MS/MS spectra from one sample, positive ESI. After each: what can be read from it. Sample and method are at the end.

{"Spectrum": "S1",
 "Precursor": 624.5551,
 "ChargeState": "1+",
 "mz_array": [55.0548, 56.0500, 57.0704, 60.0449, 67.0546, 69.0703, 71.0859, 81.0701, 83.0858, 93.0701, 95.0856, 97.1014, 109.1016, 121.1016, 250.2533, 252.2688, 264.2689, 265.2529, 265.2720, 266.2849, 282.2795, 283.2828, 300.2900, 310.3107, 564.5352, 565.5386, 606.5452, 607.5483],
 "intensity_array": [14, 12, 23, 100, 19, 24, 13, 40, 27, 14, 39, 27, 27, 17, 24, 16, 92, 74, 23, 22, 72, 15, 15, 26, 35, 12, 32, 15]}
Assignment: Ion formula C38H74NO5+; adduct and structure open. Confidence 0.99. RT 440 s.
Peaks:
- 55.0548 C4H7+
- 56.0500 C3H6N+
- 57.0704 C4H9+
- 60.0449 C2H6NO+
- 67.0546 C5H7+
- 69.0703 C5H9+
- 71.0859 C5H11+
- 81.0701 C6H9+
- 83.0858 C6H11+
- 93.0701 C7H9+
- 95.0856 C7H11+
- 97.1014 C7H13+
- 109.1016 C8H13+
- 121.1016 C9H13+
- 250.2533 C17H32N+
- 252.2688 C17H34N+
- 264.2689 C18H34N+
- 265.2529 C18H33O+
- 266.2849 C18H36N+
- 282.2795 C18H36NO+
- 300.2900 C18H38NO2+
- 310.3107 C20H40NO+
- 564.5352 C36H70NO3+ (C2H4O2 lost)
- 606.5452 C38H72NO4+ (H2O lost)

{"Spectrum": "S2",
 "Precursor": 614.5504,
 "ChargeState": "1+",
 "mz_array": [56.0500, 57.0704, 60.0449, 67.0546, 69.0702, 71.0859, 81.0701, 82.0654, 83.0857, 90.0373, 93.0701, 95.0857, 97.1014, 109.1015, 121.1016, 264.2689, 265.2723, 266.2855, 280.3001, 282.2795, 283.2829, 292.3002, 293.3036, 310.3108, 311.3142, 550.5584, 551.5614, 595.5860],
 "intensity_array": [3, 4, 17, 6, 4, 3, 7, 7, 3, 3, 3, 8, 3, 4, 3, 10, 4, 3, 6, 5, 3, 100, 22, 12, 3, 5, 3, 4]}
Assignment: Ion C40H72NO3+; neutral C40H71NO3, RDBE 6; structure open. RT 441 s.
Peaks:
- 57.0704 C4H9+
- 60.0449 C2H6NO+
- 67.0546 C5H7+
- 81.0701 C6H9+
- 82.0654 C5H8N+
- 95.0857 C7H11+
- 264.2689 C18H34N+
- 280.3001 C19H38N+
- 282.2795 C18H36NO+
- 292.3002 C20H38N+
- 310.3108 C20H40NO+

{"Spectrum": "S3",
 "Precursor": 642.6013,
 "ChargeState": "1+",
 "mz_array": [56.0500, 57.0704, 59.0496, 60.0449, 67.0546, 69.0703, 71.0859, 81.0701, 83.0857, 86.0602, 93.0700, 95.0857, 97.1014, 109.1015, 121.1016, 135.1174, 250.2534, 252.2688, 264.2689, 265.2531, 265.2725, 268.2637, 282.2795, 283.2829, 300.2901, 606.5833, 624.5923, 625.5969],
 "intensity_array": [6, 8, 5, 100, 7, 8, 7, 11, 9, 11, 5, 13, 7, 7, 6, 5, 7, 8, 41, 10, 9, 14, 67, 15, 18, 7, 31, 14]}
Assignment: C39H80NO5+; most likely C39H79NO5 as [M+H]+. No structure assigned. Likely class: Sphingolipids. Confidence 0.99. RT 442 s.
Peaks:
- 56.0500 C3H6N+
- 57.0704 C4H9+
- 59.0496 C3H7O+
- 60.0449 C2H6NO+
- 67.0546 C5H7+
- 69.0703 C5H9+
- 71.0859 C5H11+
- 81.0701 C6H9+
- 83.0857 C6H11+
- 86.0602 C4H8NO+
- 93.0700 C7H9+
- 95.0857 C7H11+
- 97.1014 C7H13+
- 109.1015 C8H13+
- 121.1016 C9H13+
- 135.1174 C10H15+
- 250.2534 C17H32N+
- 252.2688 C17H34N+
- 264.2689 C18H34N+
- 265.2531 C18H33O+
- 268.2637 C17H34NO+
- 282.2795 C18H36NO+
- 300.2901 C18H38NO2+
- 606.5833 C39H76NO3+ (2 H2O lost)
- 624.5923 C39H78NO4+ (H2O lost)

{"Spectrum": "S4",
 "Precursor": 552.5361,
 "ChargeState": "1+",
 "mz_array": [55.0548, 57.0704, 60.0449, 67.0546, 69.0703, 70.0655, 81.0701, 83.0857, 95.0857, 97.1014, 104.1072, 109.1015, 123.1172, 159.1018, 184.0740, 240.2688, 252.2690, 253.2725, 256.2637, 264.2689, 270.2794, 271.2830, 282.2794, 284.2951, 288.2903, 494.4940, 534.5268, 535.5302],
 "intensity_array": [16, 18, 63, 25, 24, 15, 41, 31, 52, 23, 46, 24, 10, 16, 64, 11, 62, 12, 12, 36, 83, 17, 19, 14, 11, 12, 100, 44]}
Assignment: Level 3: Cer 18:1;O2/17:0 | C35H69NO3 | [M+H]+. RT 450 s.
Peaks:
- 55.0548 C4H7+
- 57.0704 C4H9+
- 60.0449 C2H6NO+
- 67.0546 C5H7+
- 69.0703 C5H9+
- 70.0655 C4H8N+
- 81.0701 C6H9+
- 83.0857 C6H11+
- 95.0857 C7H11+
- 97.1014 C7H13+
- 109.1015 C8H13+
- 123.1172 C9H15+
- 159.1018 C8H15O3+
- 240.2688 C16H34N+
- 252.2690 C17H34N+
- 256.2637 C16H34NO+
- 264.2689 C18H34N+
- 270.2794 C17H36NO+
- 282.2794 C18H36NO+
- 284.2951 C18H38NO+
- 288.2903 C17H38NO2+
- 494.4940 C32H64NO2+ (C3H6O lost)
- 534.5268 C35H68NO2+ (H2O lost)

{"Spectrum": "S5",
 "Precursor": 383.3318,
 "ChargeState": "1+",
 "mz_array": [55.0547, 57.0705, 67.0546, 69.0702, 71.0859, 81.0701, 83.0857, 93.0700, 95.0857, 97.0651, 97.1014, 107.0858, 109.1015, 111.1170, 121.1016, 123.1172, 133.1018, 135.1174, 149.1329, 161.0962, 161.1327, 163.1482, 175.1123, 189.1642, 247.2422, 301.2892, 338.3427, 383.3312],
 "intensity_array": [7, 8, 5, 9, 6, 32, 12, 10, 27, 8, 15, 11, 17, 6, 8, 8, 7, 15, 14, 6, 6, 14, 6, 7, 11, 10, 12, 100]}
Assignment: Ion formula C27H43O+; adduct and structure open. Confidence 0.99. RT 450 s.
Chance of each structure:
- 0.30 Cholest-4,6-Dien-3-One, CC(C)CCCC(C)C1CCC2C3C=CC4=CC(=O)CCC4(C)C3CCC12C as [M+H]+
- 0.10 7-alpha-hydroxy-4-cholesten-3-one, CC(C)CCCC(C)C1CCC2C3C(O)CC4=CC(=O)CCC4(C)C3CCC12C as [M+H-H2O]+
- 0.09 3,5-cholestadien-7-one, CC(C)CCCC(C)C1CCC2C3C(=O)C=C4C=CCCC4(C)C3CCC12C as [M+H]+
- 0.07 CC(C)CCCC(C)C1CCC2C3CC(O)C4=CC(=O)CCC4(C)C3CCC12C as [M+H-H2O]+
- 0.44 none of these
Peaks:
- 55.0547 C4H7+
- 57.0705 C4H9+
- 67.0546 C5H7+
- 69.0702 C5H9+
- 71.0859 C5H11+
- 81.0701 C6H9+
- 83.0857 C6H11+
- 93.0700 C7H9+
- 95.0857 C7H11+
- 97.0651 C6H9O+
- 97.1014 C7H13+
- 107.0858 C8H11+
- 109.1015 C8H13+
- 111.1170 C8H15+
- 121.1016 C9H13+
- 123.1172 C9H15+
- 133.1018 C10H13+
- 135.1174 C10H15+
- 149.1329 C11H17+
- 161.0962 C11H13O+
- 161.1327 C12H17+
- 163.1482 C12H19+
- 175.1123 C12H15O+
- 189.1642 C14H21+
- 247.2422 C18H31+
- 301.2892 C22H37+ (C5H6O lost)
- 383.3312 precursor

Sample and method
Organism: Mus musculus
Acquired on: Q-Exactive
Material: feces
Genotype: Apoe knockout
Study: ApoEKO IHC mousegut
MassIVE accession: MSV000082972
